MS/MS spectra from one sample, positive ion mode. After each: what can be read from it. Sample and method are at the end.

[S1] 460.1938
152.0581 4
153.0663 11 C7H9N2O2+
166.0726 11 C6H8N5O+
179.0788 8
180.0880 93 C7H10N5O+ (*C1CNc2nc(N)[nH]c(=O)c2N1C)
181.0888 12
194.1037 61 C8H12N5O+ (*CC1CNc2nc(N)[nH]c(=O)c2N1C)
195.1078 5
313.1401 100 C15H17N6O2+ (*C(=O)c1ccc(NCC2CNc3nc(N)[nH]c(=O)c3N2C)cc1)
314.1434 12
331.1490 5 C15H19N6O3+
Interpretation: C20H25N7O6, seen as [M+H]+; assigned to 5-methyltetrahydrofolic acid, CN1c2c(nc(N)[nH]c2=O)NCC1CNc1ccc(C(=O)NC(CCC(=O)O)C(=O)O)cc1. (p = 0.93). Retention 2.6 min.
Possible structures for C20H25N7O6 [M+H]+ (probability): 5-methyltetrahydrofolic acid, CN1c2c(nc(N)[nH]c2=O)NCC1CNc1ccc(C(=O)NC(CCC(=O)O)C(=O)O)cc1: 93%; not listed: 7%

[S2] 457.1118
98.9825 8
99.0418 11
117.0563 6
136.0615 6
172.0845 16 C3H15N3O3P+
173.0894 4
184.0861 5
198.0678 6
198.1022 7
200.0824 5
209.1069 5 C14H13N2+
216.0770 20
218.0921 5 C11H12N3O2+
243.0867 100
244.0894 17
285.0957 6
341.1192 9
359.1347 27 C17H19N4O5+ (loss of H3PO4)
360.1393 6
377.1428 6 C17H21N4O6+ (loss of HPO3)
396.0945 12 C16H19N3O7P+ (loss of CH3NO2)
414.1046 6 C16H21N3O8P+ (loss of HNCO)
439.1010 13 C17H20N4O8P+ (loss of H2O)
Interpretation: Formula C17H21N4O9P, ion [M+H]+. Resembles flavin mononucleotide (Cc1cc2nc3c(=O)[nH]c(=O)nc-3n(CC(O)C(O)C(O)COP(=O)(O)O)c2cc1C) but not peak for peak; possibly an isomer. Retention 3.0 min.

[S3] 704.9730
84.0450 12 C4H6NO+
86.0965 29 C5H12N+
101.0712 14 C4H9N2O+
102.0542 23 C4H8NO2+
104.0509 21 C4H7FNO+
120.0799 22 C8H10N+
129.1021 57 C6H13N2O+
136.0745 19 C8H10NO+
149.0699 16 C8H9N2O+
157.0960 18 C7H13N2O2+
185.0965 11
186.1243 8
187.1457 29
197.1270 10 C10H17N2O2+
201.1189 29 C10H15F2N2+
203.0651 12
209.0886 11
211.0996 10
214.1527 11
215.1384 27 C10H19N2O3+
227.1012 9
229.1175 12 C10H17N2O4+
233.1031 12
240.0994 9
243.0808 20
243.1343 11
244.0840 8
260.1053 100
261.1105 29
261.1564 12
304.1064 10
373.1930 23
401.1660 14
507.2984 8
614.4124 8
644.0107 9
Interpretation: Best formula C18H21BrF2N4O16 as [M+K]+; not identified further. Retention 4.4 min.

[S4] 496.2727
105.0695 15 C8H9+
107.0857 8 C8H11+
119.0854 11 C9H11+
123.0790 7
126.0214 100 C2H8NO3S+
133.1026 9
135.1120 7
137.0979 7
143.0856 7 C11H11+
145.1005 19 C11H13+
147.1163 13 C11H15+
157.1007 9 C12H13+
159.1158 9 C12H15+
160.1171 14
161.1363 10 C9H21S+
171.1164 7 C13H15+
173.1330 9
175.1131 7
175.1488 7
177.1282 10
183.1186 8
185.1300 21
189.1248 13
197.1260 7
199.1500 9 C12H23S+
201.1625 9 C15H21+
208.0635 25 C7H14NO4S+
209.1283 9
213.1637 9 C16H21+
215.1377 9
237.1615 9
239.1762 7
241.1609 7 C14H25OS+
335.2354 19 C24H31O+
337.2513 7 C24H33O+
353.2498 9 C21H37O2S+
Interpretation: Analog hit: (((3a,4b,7a)-3,4,7-trihydroxy-24-oxocholan-24-yl)amino)ethanesulfonic acid | CC(CCC(=O)NCCS(=O)(=O)O)C1CCC2C3C(O)CC4C(O)C(O)CCC4(C)C3CCC12C | [M+H-2H2O]+ | delta +15.9949 | +O. That gives C26H42NO6S+. The link is tentative. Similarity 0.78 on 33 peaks. Retention 4.5 min.

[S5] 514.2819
108.0150 13
126.0212 100 C2H8NO3S+
145.1026 9
147.1128 9
149.1304 13
159.1116 14
161.1327 10 C12H17+
173.1317 8 C13H17+
175.1127 15
185.1366 11
189.1233 8
197.1332 12
199.1414 12
208.0635 23 C7H14NO4S+
209.1303 9
211.1412 12
213.1621 11
215.1389 7
225.1226 8
229.1591 10 C16H21O+
231.1712 8
241.1893 7
255.1806 13
281.1864 8
300.1253 9 C14H22NO4S+
317.2280 8 C21H33S+
335.2359 34 C24H31O+
336.2483 10
337.2494 26
353.2493 29 C21H37O2S+
354.2468 11
355.2633 15 C24H35O2+
371.2561 17 C24H35O3+
462.2626 12
478.2695 13
480.2821 8
Interpretation: Composition C26H44NO7S+; not identified further. Class: Steroids and steroid derivatives. (p = 1.00). Retention 4.5 min.

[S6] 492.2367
84.0434 15 C4H6NO+
85.0094 8 C4H5S+
102.0359 5 C4H8NS+
104.9995 67 C3H5O2S+
113.0051 20 C5H5OS+
116.0146 29
129.0660 16 C5H9N2O2+
130.0320 69 C5H8NOS+
131.0170 6
131.0361 6
144.0116 45 C5H6NO2S+
148.0161 5 C3H6N3O2S+
148.0419 87 C5H10NO2S+
149.0468 8
158.0246 13
159.0111 8 C6H7O3S+
162.0234 9
168.0448 5
181.0563 6
188.0388 7 C3H10NO8+
196.0419 12 C9H10NO2S+
214.0550 9 C5H12NO8+
215.0489 8
216.0316 100 C8H10NO4S+
217.0315 8 C12H9O2S+
217.1262 5
233.0542 11 C11H9N2O4+
234.0444 30 C11H10N2O2S+•
251.0690 5
259.0738 6
260.1678 44 C13H26NO2S+
261.1698 6
305.0775 10
363.1929 8 C16H31N2O5S+
417.2016 12
418.2054 5
Interpretation: Ion C21H38N3O8S+, likely [M+H]+ of C21H37N3O8S; structure open. (p = 0.95). Retention 4.9 min.
Possible structures for C21H37N3O8S [M+H]+ (probability): CCCCCCCCOC(=O)CCSCC(NC(=O)CCC(N)C(=O)O)C(=O)NCC(=O)O (in silico): 11%; CCCCC(CC)COC(=O)CCSCC(NC(=O)CCC(N)C(=O)O)C(=O)NCC(=O)O (in silico): 6%; not listed: 83%

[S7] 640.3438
107.0845 4 C8H11+
119.0844 6 C9H11+
122.0588 17 C7H8NO+
129.0527 5
133.1018 5 C10H13+
140.0692 14 C7H10NO2+
152.0707 19 C8H10NO2+
170.0795 5
185.1355 5
188.0909 71 C8H14NO4+
189.0986 5
203.1750 10
206.1011 17 C8H16NO5+
220.0374 10
269.2266 7 C20H29+
283.0163 21
294.0717 9 C10H17NO7P+
337.2727 100 C21H37O3+
338.2791 25
361.2728 42 C23H37O3+
362.2776 8
538.2903 8 C28H45NO7P+
556.3005 24 C28H47NO8P+ (loss of CH8O4)
557.3128 11
Interpretation: Ion C29H55NO12P+, likely [M+H]+ of C29H54NO12P; structure open. Class: Glycerophospholipids. (p = 0.94). Retention 6.2 min.
Possible structures for C29H54NO12P [M+H]+ (probability): CCCCCC=CCC=CCCCCCCCC(=O)OCC(O)COP(=O)(O)OCCNCC1(O)OCC(O)C(O)C1O: 44%; CCCCCC=CCC=CCCCCCCCC(=O)OC(CO)COP(=O)(O)OCCNCC1(O)OCC(O)C(O)C1O: 27%; Hexosyl LPE 18:2, CCCCCC=CCC=CCCCCCCCC(=O)OC(CO)COP(=O)(O)OCCNC1OC(CO)C(O)C(O)C1O: 6%; not listed: 23%

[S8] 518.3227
86.0905 5
87.1020 4
104.1059 23 C5H14NO+
124.9991 14 C2H6O4P+
184.0734 100
185.0756 6
311.2617 6
337.1596 6
337.2671 6
457.2279 7
Interpretation: lysophosphatidylcholine; LPC 18:3; C26H48NO7P; [M+H]+. Retention 6.3 min.

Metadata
Species: Mus musculus
Acquired on: maXis
Preparation in this study: Frozen tissue extracted with methanol-water (7:3), sulfadimethoxine internal standard; reverse phase C18 LC, ESI positive, maXis Impact HD QTOF.
Material: liver
Extract: methanol-water (7:3)
Treatment: gavage of Taurocholic acid
Background: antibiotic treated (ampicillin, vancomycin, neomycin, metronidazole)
Health: healthy
Method: C18 reverse phase, ESI positive, maXis Impact HD
Project: Antibiotic Mice All Tissue
